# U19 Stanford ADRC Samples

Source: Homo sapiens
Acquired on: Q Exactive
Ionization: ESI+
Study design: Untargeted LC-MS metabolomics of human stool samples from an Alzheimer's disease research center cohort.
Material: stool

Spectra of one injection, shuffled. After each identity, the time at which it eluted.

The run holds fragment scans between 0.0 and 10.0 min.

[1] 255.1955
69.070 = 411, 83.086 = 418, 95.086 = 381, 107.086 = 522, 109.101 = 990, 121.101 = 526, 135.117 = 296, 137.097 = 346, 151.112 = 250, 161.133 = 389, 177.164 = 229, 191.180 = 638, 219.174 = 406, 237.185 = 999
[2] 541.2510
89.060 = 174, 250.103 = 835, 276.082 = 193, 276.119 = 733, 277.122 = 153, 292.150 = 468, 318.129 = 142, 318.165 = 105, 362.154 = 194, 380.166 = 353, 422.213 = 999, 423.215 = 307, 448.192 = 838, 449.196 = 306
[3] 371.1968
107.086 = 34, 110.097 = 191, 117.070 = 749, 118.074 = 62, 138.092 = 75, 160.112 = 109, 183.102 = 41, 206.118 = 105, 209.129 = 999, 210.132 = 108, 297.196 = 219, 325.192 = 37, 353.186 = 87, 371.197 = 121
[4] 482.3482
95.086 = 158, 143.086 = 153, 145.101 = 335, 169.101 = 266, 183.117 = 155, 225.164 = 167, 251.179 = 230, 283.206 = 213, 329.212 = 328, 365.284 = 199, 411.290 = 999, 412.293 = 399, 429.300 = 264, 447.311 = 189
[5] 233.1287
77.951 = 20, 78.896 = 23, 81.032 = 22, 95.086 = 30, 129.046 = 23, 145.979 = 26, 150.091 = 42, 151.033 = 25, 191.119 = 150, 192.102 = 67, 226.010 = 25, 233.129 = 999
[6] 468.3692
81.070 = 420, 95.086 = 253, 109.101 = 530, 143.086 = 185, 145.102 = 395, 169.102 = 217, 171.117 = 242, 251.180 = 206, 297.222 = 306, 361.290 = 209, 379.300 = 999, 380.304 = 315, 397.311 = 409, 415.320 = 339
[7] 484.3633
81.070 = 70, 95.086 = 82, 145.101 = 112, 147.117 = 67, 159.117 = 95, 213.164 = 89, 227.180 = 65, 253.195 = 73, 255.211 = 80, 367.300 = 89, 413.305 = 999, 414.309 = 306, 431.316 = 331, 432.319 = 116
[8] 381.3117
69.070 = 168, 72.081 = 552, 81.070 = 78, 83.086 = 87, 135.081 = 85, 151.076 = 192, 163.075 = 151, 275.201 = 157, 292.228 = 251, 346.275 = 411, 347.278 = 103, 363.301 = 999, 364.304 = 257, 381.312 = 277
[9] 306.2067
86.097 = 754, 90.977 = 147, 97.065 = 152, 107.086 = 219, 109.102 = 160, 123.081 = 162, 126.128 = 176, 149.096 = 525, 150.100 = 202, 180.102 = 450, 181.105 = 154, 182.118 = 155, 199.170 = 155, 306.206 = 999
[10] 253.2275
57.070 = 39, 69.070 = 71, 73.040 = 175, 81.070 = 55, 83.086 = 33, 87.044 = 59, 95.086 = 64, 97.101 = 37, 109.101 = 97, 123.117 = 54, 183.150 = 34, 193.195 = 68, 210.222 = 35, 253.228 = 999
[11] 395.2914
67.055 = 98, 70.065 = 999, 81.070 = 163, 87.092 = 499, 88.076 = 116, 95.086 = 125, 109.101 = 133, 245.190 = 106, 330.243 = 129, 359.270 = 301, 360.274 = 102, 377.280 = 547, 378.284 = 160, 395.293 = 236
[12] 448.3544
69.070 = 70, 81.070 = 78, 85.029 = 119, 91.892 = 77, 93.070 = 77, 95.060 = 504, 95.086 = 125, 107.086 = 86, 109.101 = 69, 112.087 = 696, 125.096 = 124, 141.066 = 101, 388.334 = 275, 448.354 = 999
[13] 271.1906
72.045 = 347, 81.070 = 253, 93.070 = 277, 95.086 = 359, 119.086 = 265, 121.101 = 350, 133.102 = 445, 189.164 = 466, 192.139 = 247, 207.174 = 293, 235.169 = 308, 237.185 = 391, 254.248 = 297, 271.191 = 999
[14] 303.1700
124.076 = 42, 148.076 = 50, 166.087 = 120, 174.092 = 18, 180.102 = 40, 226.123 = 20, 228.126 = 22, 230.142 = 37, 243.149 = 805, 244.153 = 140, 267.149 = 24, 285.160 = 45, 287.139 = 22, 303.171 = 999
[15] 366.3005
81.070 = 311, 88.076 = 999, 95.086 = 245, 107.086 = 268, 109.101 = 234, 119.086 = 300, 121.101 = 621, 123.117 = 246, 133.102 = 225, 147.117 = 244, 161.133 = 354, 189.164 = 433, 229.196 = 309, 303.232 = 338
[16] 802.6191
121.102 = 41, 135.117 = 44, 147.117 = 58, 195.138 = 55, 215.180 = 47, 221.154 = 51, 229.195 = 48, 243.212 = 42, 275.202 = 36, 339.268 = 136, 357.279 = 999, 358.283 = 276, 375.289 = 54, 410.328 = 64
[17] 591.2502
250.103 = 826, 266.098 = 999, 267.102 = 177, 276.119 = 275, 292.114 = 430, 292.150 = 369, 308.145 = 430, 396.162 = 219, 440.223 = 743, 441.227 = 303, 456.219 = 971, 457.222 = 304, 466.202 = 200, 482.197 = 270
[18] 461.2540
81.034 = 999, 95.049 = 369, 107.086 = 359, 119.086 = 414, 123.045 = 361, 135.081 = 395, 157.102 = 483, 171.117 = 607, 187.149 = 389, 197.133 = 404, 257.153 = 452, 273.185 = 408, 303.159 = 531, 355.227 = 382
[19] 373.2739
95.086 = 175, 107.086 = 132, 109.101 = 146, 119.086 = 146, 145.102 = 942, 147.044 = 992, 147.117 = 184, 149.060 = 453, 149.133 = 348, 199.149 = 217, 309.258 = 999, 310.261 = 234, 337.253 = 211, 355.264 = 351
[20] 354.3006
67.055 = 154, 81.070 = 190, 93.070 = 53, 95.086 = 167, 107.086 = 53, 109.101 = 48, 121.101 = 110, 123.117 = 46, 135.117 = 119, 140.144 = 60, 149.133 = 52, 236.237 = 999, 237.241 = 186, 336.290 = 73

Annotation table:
1 (255.1955): Ion formula C15H27O3+; adduct and structure open. It comes off at 4.6 min.
Peak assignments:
- 69.070: C5H9+ (loss of C10H18O3)
- 83.086: C6H11+ (loss of C9H16O3)
- 95.086: C7H11+ (loss of C8H16O3)
- 107.086: C8H11+ (loss of C7H16O3)
- 109.101: C8H13+ (loss of C7H14O3)
- 121.101: C9H13+ (loss of C6H14O3)
- 135.117: C10H15+ (loss of C5H12O3)
- 137.097: C9H13O+ (loss of C6H14O2)
- 151.112: C10H15O+ (loss of C5H12O2)
- 161.133: C12H17+ (loss of C3H10O3)
- 177.164: C13H21+ (loss of C2H6O3)
- 191.180: C14H23+ (loss of CH2O2 + H2O)
- 219.174: C15H23O+ (loss of 2 H2O)
- 237.185: C15H25O2+ (loss of H2O)
2 (541.2510): Ion formula C33H34FN2O4+; adduct and structure open. Likely class: Pyrroles. It comes off at 5.1 min.
Peak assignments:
- 250.103: C17H13FN+
- 276.119: C19H15FN+
- 292.150: C20H19FN+
- 318.165: C22H21FN+
3 (371.1968): Ion formula C21H27N2O4+; adduct and structure open. Likely class: Carboxylic acids and derivatives. Confidence 1.00. It comes off at 3.9 min.
Peak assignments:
- 110.097: C7H12N+
- 117.070: C9H9+
- 138.092: C8H12NO+
- 160.112: C11H14N+
- 183.102: C10H15O3+ (loss of C11H12N2O)
- 206.118: C12H16NO2+ (loss of C9H11NO2)
- 209.129: C11H17N2O2+ (loss of C10H10O2)
- 297.196: C19H25N2O+ (loss of C2H2O3)
- 353.186: C21H25N2O3+ (loss of H2O)
- 371.197: C21H27N2O4+ precursor
4 (482.3482): C27H48NO6+; most likely C27H44O6 as [M+NH4]+. No structure assigned. Likely class: Steroids and steroid derivatives. Confidence 0.94. It comes off at 4.2 min.
Peak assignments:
- 95.086: C7H11+
- 143.086: C11H11+
- 145.101: C11H13+
- 169.101: C13H13+
- 183.117: C14H15+
- 225.164: C17H21+
- 251.179: C19H23+
- 365.284: C26H37O+ (loss of CH11NO5)
- 411.290: C27H39O3+ (loss of H9NO3)
- 429.300: C27H41O4+ (loss of 2 H2O + NH3)
- 447.311: C27H43O5+ (loss of H2O + NH3)
Candidates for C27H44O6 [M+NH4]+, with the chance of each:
- Ecdysone, CC(C(O)CCC(C)(C)O)C1CCC2(O)C3=CC(=O)C4CC(O)C(O)CC4(C)C3CCC12C, p=15%
- Ponasterone A, CC(C)CCC(O)C(C)(O)C1CCC2(O)C3=CC(=O)C4CC(O)C(O)CC4(C)C3CCC12C, p=8%
- CC(=CCCC(C)C1CCC2C3C(O)CC4CC(O)CC(O)C4(C)C3CC(O)C12C)C(=O)O, p=3%
- other, p=74%
5 (233.1287): Ion formula C13H17N2O2+; adduct and structure open. Confidence 0.90. It comes off at 4.4 min.
Peak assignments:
- 95.086: C7H11+ (loss of C6H6N2O2)
- 129.046: C8H5N2+ (loss of C5H12O2)
- 150.091: C9H12NO+ (loss of C4H5NO)
- 191.119: C11H15N2O+ (loss of C2H2O)
- 192.102: C11H14NO2+ (loss of C2H3N)
- 233.129: C13H17N2O2+ precursor
6 (468.3692): C27H50NO5+; most likely C27H46O5 as [M+NH4]+. No structure assigned. Likely class: Steroids and steroid derivatives. It comes off at 4.1 min.
Peak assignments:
- 81.070: C6H9+
- 95.086: C7H11+
- 109.101: C8H13+
- 143.086: C11H11+
- 145.102: C11H13+
- 169.102: C13H13+
- 171.117: C13H15+
- 251.180: C19H23+
- 379.300: C27H39O+ (loss of H11NO4)
- 397.311: C27H41O2+ (loss of H9NO3)
- 415.320: C27H43O3+ (loss of 2 H2O + NH3)
7 (484.3633): C27H50NO6+; most likely C27H46O6 as [M+NH4]+. No structure assigned. Likely class: Steroids and steroid derivatives. Confidence 0.98. It comes off at 4.5 min.
Peak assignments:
- 81.070: C6H9+
- 95.086: C7H11+
- 145.101: C11H13+
- 147.117: C11H15+
- 159.117: C12H15+
- 213.164: C16H21+
- 227.180: C17H23+
- 253.195: C19H25+
- 255.211: C19H27+
- 367.300: C26H39O+ (loss of CH11NO5)
- 413.305: C27H41O3+ (loss of H9NO3)
- 431.316: C27H43O4+ (loss of 2 H2O + NH3)
Candidates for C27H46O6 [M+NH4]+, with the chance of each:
- CC(CCC(O)C(C)C(=O)O)C1CCC2C3C(O)CC4CC(O)CCC4(C)C3CC(O)C12C, p=13%
- CC(CCCC(C)(O)C(=O)O)C1CCC2C3C(O)CC4CC(O)CCC4(C)C3CC(O)C12C, p=11%
- CC(CCC(O)C(C)C(=O)O)C1C(O)CC2C3C(O)CC4CC(O)CCC4(C)C3CCC21C, p=3%
- other, p=73%
8 (381.3117): C22H41N2O3+; most likely C22H40N2O3 as [M+H]+. No structure assigned. Confidence 0.94. It comes off at 4.2 min.
Peak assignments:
- 69.070: C5H9+
- 72.081: C4H10N+
- 81.070: C6H9+
- 83.086: C6H11+
- 135.081: C9H11O+
- 151.076: C9H11O2+
- 163.075: C10H11O2+
- 292.228: C18H30NO2+ (loss of C4H11NO)
- 346.275: C22H36NO2+ (loss of H2O + NH3)
- 363.301: C22H39N2O2+ (loss of H2O)
- 381.312: C22H41N2O3+ precursor
9 (306.2067): Ion formula C18H28NO3+; adduct and structure open. It comes off at 4.2 min.
Peak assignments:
- 86.097: C5H12N+
- 97.065: C6H9O+
- 107.086: C8H11+ (loss of C10H17NO3)
- 109.102: C8H13+ (loss of C10H15NO3)
- 123.081: C8H11O+ (loss of C10H17NO2)
- 126.128: C8H16N+ (loss of C10H12O3)
- 149.096: C10H13O+ (loss of C8H15NO2)
- 180.102: C10H14NO2+ (loss of C8H14O)
- 182.118: C10H16NO2+ (loss of C8H12O)
- 199.170: C12H23O2+ (loss of C6H5NO)
- 306.206: C18H28NO3+ precursor
10 (253.2275): Ion formula C15H29N2O+; adduct and structure open. It comes off at 5.0 min.
Peak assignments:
- 57.070: C4H9+ (loss of C11H20N2O)
- 69.070: C5H9+ (loss of C10H20N2O)
- 73.040: C2H5N2O+ (loss of C13H24)
- 81.070: C6H9+ (loss of C9H20N2O)
- 83.086: C6H11+ (loss of C9H18N2O)
- 95.086: C7H11+ (loss of C8H18N2O)
- 97.101: C7H13+ (loss of C8H16N2O)
- 109.101: C8H13+ (loss of C7H16N2O)
- 123.117: C9H15+ (loss of C6H14N2O)
- 183.150: C10H19N2O+ (loss of C5H10)
- 193.195: C14H25+ (loss of CH4N2O)
- 210.222: C14H28N+ (loss of HNCO)
- 253.228: C15H29N2O+ precursor
11 (395.2914): C22H39N2O4+; most likely C22H38N2O4 as [M+H]+. No structure assigned. Confidence 0.80. It comes off at 3.9 min.
Peak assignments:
- 67.055: C5H7+
- 70.065: C4H8N+
- 81.070: C6H9+
- 87.092: C4H11N2+
- 88.076: C4H10NO+
- 95.086: C7H11+
- 109.101: C8H13+
- 245.190: C17H25O+ (loss of C5H14N2O3)
- 330.243: C21H32NO2+ (loss of CH7NO2)
- 359.270: C22H35N2O2+ (loss of 2 H2O)
- 377.280: C22H37N2O3+ (loss of H2O)
- 395.293: C22H39N2O4+ precursor
12 (448.3544): Ion formula C26H46N3O3+; adduct and structure open. Confidence 0.91. It comes off at 4.2 min.
Peak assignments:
- 69.070: C5H9+
- 81.070: C6H9+
- 85.029: C4H5O2+
- 93.070: C7H9+
- 95.060: C5H7N2+
- 95.086: C7H11+
- 107.086: C8H11+
- 109.101: C8H13+
- 112.087: C5H10N3+
- 125.096: C8H13O+
- 141.066: C6H9N2O2+
- 388.334: C24H42N3O+ (loss of C2H4O2)
- 448.354: C26H46N3O3+ precursor
13 (271.1906): Ion formula C15H27O4+; adduct and structure open. Confidence 0.99. It comes off at 4.6 min.
Peak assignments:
- 81.070: C6H9+ (loss of C9H18O4)
- 93.070: C7H9+ (loss of C8H18O4)
- 95.086: C7H11+ (loss of C8H16O4)
- 119.086: C9H11+ (loss of C6H16O4)
- 121.101: C9H13+ (loss of C6H14O4)
- 133.102: C10H13+ (loss of C5H14O4)
- 189.164: C14H21+ (loss of CH6O4)
- 207.174: C14H23O+ (loss of CH2O2 + H2O)
- 235.169: C15H23O2+ (loss of 2 H2O)
- 271.191: C15H27O4+ precursor
14 (303.1700): Ion formula C17H23N2O3+; adduct and structure open. Likely class: Tetrapyrroles and derivatives. It comes off at 4.0 min.
Peak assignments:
- 124.076: C7H10NO+ (loss of C10H13NO2)
- 148.076: C9H10NO+ (loss of C8H13NO2)
- 166.087: C9H12NO2+ (loss of C8H11NO)
- 180.102: C10H14NO2+ (loss of C7H9NO)
- 243.149: C15H19N2O+ (loss of C2H4O2)
- 285.160: C17H21N2O2+ (loss of H2O)
- 303.171: C17H23N2O3+ precursor
15 (366.3005): Ion formula C22H40NO3+; adduct and structure open. Confidence 0.99. It comes off at 5.4 min.
Peak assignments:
- 81.070: C6H9+
- 95.086: C7H11+
- 107.086: C8H11+
- 109.101: C8H13+
- 119.086: C9H11+
- 121.101: C9H13+
- 123.117: C9H15+
- 133.102: C10H13+
- 147.117: C11H15+
- 161.133: C12H17+
- 189.164: C14H21+ (loss of C8H19NO3)
- 303.232: C20H31O2+ (loss of C2H9NO)
16 (802.6191): Ion formula C48H84NO8+; adduct and structure open. This ion alone may not settle the call. Confidence 0.96. It comes off at 5.0 min.
Peak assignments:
- 121.102: C9H13+
- 135.117: C10H15+
- 147.117: C11H15+
- 195.138: C12H19O2+
- 215.180: C16H23+
- 221.154: C14H21O2+
- 229.195: C17H25+
- 243.212: C18H27+
- 339.268: C24H35O+
- 357.279: C24H37O2+
- 375.289: C24H39O3+
- 410.328: C24H44NO4+
17 (591.2502): C33H36FN2O7+; most likely C33H35FN2O7 as [M+H]+. No structure assigned. Likely class: Pyrroles. Confidence 0.99. It comes off at 4.1 min.
Peak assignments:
- 250.103: C17H13FN+
- 276.119: C19H15FN+
- 292.150: C20H19FN+
18 (461.2540): C26H37O7+; most likely C26H36O7 as [M+H]+. No structure assigned. Confidence 0.92. It comes off at 4.1 min.
Peak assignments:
- 81.034: C5H5O+
- 95.049: C6H7O+
- 107.086: C8H11+
- 119.086: C9H11+
- 123.045: C7H7O2+
- 135.081: C9H11O+
- 157.102: C12H13+
- 171.117: C13H15+
- 187.149: C14H19+
- 197.133: C15H17+
- 257.153: C17H21O2+
- 273.185: C18H25O2+ (loss of C8H12O5)
- 303.159: C18H23O4+ (loss of C8H14O3)
- 355.227: C23H31O3+ (loss of C3H6O4)
19 (373.2739): Ion formula C24H37O3+; adduct and structure open. Likely class: Steroids and steroid derivatives. Confidence 1.00. It comes off at 4.7 min.
Peak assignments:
- 95.086: C7H11+
- 107.086: C8H11+
- 109.101: C8H13+
- 119.086: C9H11+
- 145.102: C11H13+
- 147.044: C9H7O2+
- 147.117: C11H15+
- 149.060: C9H9O2+
- 149.133: C11H17+
- 199.149: C15H19+ (loss of C9H18O3)
- 309.258: C23H33+ (loss of CH2O2 + H2O)
- 337.253: C24H33O+ (loss of 2 H2O)
- 355.264: C24H35O2+ (loss of H2O)
20 (354.3006): C21H40NO3+; most likely C21H39NO3 as [M+H]+. No structure assigned. Confidence 0.90. It comes off at 4.4 min.
Peak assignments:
- 67.055: C5H7+
- 81.070: C6H9+
- 93.070: C7H9+
- 95.086: C7H11+
- 107.086: C8H11+
- 109.101: C8H13+
- 121.101: C9H13+
- 123.117: C9H15+
- 135.117: C10H15+
- 140.144: C9H18N+
- 149.133: C11H17+
- 236.237: C16H30N+ (loss of C5H10O3)
- 336.290: C21H38NO2+ (loss of H2O)
